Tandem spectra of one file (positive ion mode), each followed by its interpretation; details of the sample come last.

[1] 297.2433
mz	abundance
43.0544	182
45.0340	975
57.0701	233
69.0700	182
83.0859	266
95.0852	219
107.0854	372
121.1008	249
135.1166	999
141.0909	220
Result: Composition C18H33O3+; not identified further. Confidence 0.99.
Assigned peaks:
  141.0909: C8H13O2+
  135.1166: C10H15+
  121.1008: C9H13+
  107.0854: C8H11+
  95.0852: C7H11+
  83.0859: C6H11+
  69.0700: C5H9+
  57.0701: C4H9+
  45.0340: C2H5O+
  43.0544: C3H7+

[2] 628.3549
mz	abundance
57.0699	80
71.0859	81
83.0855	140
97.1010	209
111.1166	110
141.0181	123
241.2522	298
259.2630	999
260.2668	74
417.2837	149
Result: Likely formula C28H50O14 ([M+NH4]+, ion C28H54NO14+). Likely class: Fatty Acyls. Confidence 0.97.
Assigned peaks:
  417.2837: C22H41O7+
  259.2630: C16H35O2+
  241.2522: C16H33O+
  141.0181: C6H5O4+
  111.1166: C8H15+
  97.1010: C7H13+
  83.0855: C6H11+
  71.0859: C5H11+
  57.0699: C4H9+

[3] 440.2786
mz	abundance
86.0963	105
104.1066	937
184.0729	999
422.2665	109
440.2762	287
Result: Level 3: LPC 12:0 | C20H42NO7P | [M+H]+.
Assigned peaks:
  440.2762: precursor
  422.2665: C20H41NO6P+ (loss of H2O)
  184.0729: C5H15NO4P+
  104.1066: C5H14NO+
  86.0963: C5H12N+

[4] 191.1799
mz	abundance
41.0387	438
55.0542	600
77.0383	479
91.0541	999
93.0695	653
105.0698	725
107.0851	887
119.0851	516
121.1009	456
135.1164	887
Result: Composition C14H23+; not identified further. May be an in-source fragment. Confidence 1.00.
Assigned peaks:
  135.1164: C10H15+ (loss of C4H8)
  121.1009: C9H13+ (loss of C5H10)
  119.0851: C9H11+ (loss of C5H12)
  107.0851: C8H11+ (loss of C6H12)
  105.0698: C8H9+ (loss of C6H14)
  93.0695: C7H9+ (loss of C7H14)
  91.0541: C7H7+
  77.0383: C6H5+
  55.0542: C4H7+
  41.0387: C3H5+

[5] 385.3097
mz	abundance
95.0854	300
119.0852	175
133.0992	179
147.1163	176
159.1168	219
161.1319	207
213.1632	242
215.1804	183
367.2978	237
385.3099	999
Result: Composition C26H41O2+; not identified further. Likely class: Steroids and steroid derivatives. Confidence 1.00.
Assigned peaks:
  385.3099: precursor
  367.2978: C26H39O+ (loss of H2O)
  213.1632: C16H21+
  161.1319: C12H17+
  159.1168: C12H15+
  147.1163: C11H15+
  119.0852: C9H11+
  95.0854: C7H11+

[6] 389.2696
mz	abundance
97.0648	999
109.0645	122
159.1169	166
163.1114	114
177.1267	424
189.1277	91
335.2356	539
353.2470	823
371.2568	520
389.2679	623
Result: Composition C24H37O4+; not identified further. Likely class: Steroids and steroid derivatives. Confidence 1.00.
Assigned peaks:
  389.2679: precursor
  371.2568: C24H35O3+ (loss of H2O)
  353.2470: C24H33O2+ (loss of 2 H2O)
  335.2356: C24H31O+ (loss of 3 H2O)
  189.1277: C13H17O+
  177.1267: C12H17O+
  163.1114: C11H15O+
  159.1169: C12H15+
  109.0645: C7H9O+
  97.0648: C6H9O+

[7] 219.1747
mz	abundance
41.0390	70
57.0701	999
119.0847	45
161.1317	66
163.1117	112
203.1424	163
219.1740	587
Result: Composition C15H23O+; not identified further. Confidence 1.00.
Assigned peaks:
  219.1740: precursor
  203.1424: C14H19O+ (loss of CH4)
  163.1117: C11H15O+ (loss of C4H8)
  161.1317: C12H17+ (loss of C3H6O)
  119.0847: C9H11+
  57.0701: C4H9+
  41.0390: C3H5+

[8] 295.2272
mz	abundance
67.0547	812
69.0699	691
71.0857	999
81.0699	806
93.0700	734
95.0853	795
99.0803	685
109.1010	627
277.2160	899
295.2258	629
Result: Composition C18H31O3+; not identified further. Confidence 1.00.
Assigned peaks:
  295.2258: precursor
  277.2160: C18H29O2+ (loss of H2O)
  109.1010: C8H13+
  99.0803: C6H11O+
  95.0853: C7H11+
  93.0700: C7H9+
  81.0699: C6H9+
  71.0857: C5H11+
  69.0699: C5H9+
  67.0547: C5H7+

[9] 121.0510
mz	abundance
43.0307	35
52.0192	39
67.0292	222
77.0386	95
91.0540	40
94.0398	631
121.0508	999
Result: C5H4N4, seen as [M+H]+. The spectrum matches Purine, c1nc2cncnc2[nH]1 (MSI level 2). A positional isomer or stereoisomer could give the same spectrum. Class: Organoheterocyclic compounds / Imidazopyrimidines.
Assigned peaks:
  121.0508: precursor
  94.0398: C4H4N3+ (loss of HCN)
  67.0292: C3H3N2+ (loss of C2H2N2)

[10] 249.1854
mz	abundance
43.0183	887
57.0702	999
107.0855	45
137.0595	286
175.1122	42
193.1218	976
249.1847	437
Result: Composition C16H25O2+; not identified further. Confidence 1.00.
Assigned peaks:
  249.1847: precursor
  193.1218: C12H17O2+ (loss of C4H8)
  175.1122: C12H15O+ (loss of C4H10O)
  137.0595: C8H9O2+
  107.0855: C8H11+
  57.0702: C4H9+
  43.0183: C2H3O+

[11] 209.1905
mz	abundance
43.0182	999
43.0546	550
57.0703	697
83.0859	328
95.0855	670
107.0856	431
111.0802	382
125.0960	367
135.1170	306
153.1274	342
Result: Composition C14H25O+; not identified further. Confidence 1.00.
Assigned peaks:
  153.1274: C10H17O+ (loss of C4H8)
  135.1170: C10H15+ (loss of C4H10O)
  125.0960: C8H13O+ (loss of C6H12)
  111.0802: C7H11O+ (loss of C7H14)
  107.0856: C8H11+
  95.0855: C7H11+
  83.0859: C6H11+
  57.0703: C4H9+
  43.0546: C3H7+
  43.0182: C2H3O+

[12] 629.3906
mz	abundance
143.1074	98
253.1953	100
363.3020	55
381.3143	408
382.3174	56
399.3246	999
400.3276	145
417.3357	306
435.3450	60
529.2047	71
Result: Likely formula C33H56O11 ([M+H]+, ion C33H57O11+). Likely class: Steroids and steroid derivatives. Confidence 0.95.
Assigned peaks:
  435.3450: C27H47O4+
  417.3357: C27H45O3+
  399.3246: C27H43O2+
  253.1953: C19H25+
  143.1074: C8H15O2+

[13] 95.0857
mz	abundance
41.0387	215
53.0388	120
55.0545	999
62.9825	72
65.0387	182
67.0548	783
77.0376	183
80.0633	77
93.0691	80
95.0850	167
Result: Composition C7H11+; not identified further. Confidence 1.00.
Assigned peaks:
  95.0850: precursor
  67.0548: C5H7+ (loss of C2H4)
  65.0387: C5H5+ (loss of C2H6)
  55.0545: C4H7+ (loss of C3H4)
  53.0388: C4H5+ (loss of C3H6)
  41.0387: C3H5+ (loss of C4H6)

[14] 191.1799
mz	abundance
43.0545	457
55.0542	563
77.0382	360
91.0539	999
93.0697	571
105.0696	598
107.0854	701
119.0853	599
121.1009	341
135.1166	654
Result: Composition C14H23+; not identified further. May be an in-source fragment. Confidence 1.00.
Assigned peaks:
  135.1166: C10H15+ (loss of C4H8)
  121.1009: C9H13+ (loss of C5H10)
  119.0853: C9H11+ (loss of C5H12)
  107.0854: C8H11+ (loss of C6H12)
  105.0696: C8H9+ (loss of C6H14)
  93.0697: C7H9+ (loss of C7H14)
  91.0539: C7H7+
  77.0382: C6H5+
  55.0542: C4H7+
  43.0545: C3H7+

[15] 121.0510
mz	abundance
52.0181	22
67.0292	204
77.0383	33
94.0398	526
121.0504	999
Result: [M+H]+, C5H4N4, c1ncc2nc[nH]c2n1, Purine [level 2]. (Organoheterocyclic compounds / Imidazopyrimidines).
Assigned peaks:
  121.0504: precursor
  94.0398: C4H4N3+ (loss of HCN)
  67.0292: C3H3N2+ (loss of C2H2N2)
  52.0181: C3H2N+ (loss of C2H3N3)

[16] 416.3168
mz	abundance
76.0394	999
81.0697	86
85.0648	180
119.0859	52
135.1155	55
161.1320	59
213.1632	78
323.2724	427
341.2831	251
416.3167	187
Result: Composition C26H42NO3+; not identified further. Likely class: Steroids and steroid derivatives. Confidence 1.00.
Assigned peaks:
  416.3167: precursor
  341.2831: C24H37O+ (loss of C2H5NO2)
  323.2724: C24H35+ (loss of C2H7NO3)
  213.1632: C16H21+
  161.1320: C12H17+
  119.0859: C9H11+
  85.0648: C5H9O+
  81.0697: C6H9+
  76.0394: C2H6NO2+

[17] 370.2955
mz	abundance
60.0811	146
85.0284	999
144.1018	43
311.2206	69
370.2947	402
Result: [M+H]+ of CAR 14:1, C21H39NO4 (rule-based lipid annotation). Double-bond position and branching are not determined.
Assigned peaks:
  370.2947: precursor
  311.2206: C18H31O4+ (loss of C3H9N)
  144.1018: C7H14NO2+
  85.0284: C4H5O2+
  60.0811: C3H10N+

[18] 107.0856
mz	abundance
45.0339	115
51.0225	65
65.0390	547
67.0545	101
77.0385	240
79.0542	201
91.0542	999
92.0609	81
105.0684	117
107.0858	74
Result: Composition C8H11+; not identified further. Confidence 1.00.
Assigned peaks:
  107.0858: precursor
  91.0542: C7H7+ (loss of CH4)
  79.0542: C6H7+ (loss of C2H4)
  77.0385: C6H5+ (loss of C2H6)
  67.0545: C5H7+ (loss of C3H4)
  65.0390: C5H5+ (loss of C3H6)
  51.0225: C4H3+ (loss of C4H8)

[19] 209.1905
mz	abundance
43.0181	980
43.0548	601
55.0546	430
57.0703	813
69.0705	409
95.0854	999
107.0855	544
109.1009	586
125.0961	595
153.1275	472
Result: Composition C14H25O+; not identified further. Confidence 1.00.
Assigned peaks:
  153.1275: C10H17O+ (loss of C4H8)
  125.0961: C8H13O+ (loss of C6H12)
  109.1009: C8H13+
  107.0855: C8H11+
  95.0854: C7H11+
  69.0705: C5H9+
  57.0703: C4H9+
  55.0546: C4H7+
  43.0548: C3H7+
  43.0181: C2H3O+

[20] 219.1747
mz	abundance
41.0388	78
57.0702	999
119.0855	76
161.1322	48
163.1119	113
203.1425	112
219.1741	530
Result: Composition C15H23O+; not identified further. Confidence 1.00.
Assigned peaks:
  219.1741: precursor
  203.1425: C14H19O+ (loss of CH4)
  163.1119: C11H15O+ (loss of C4H8)
  161.1322: C12H17+ (loss of C3H6O)
  119.0855: C9H11+
  57.0702: C4H9+
  41.0388: C3H5+

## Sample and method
Sample origin: Homo sapiens
Mass spectrometer: 6545 Q-TOF LC/MS
Sample metadata: dose: 25 uL injection
Data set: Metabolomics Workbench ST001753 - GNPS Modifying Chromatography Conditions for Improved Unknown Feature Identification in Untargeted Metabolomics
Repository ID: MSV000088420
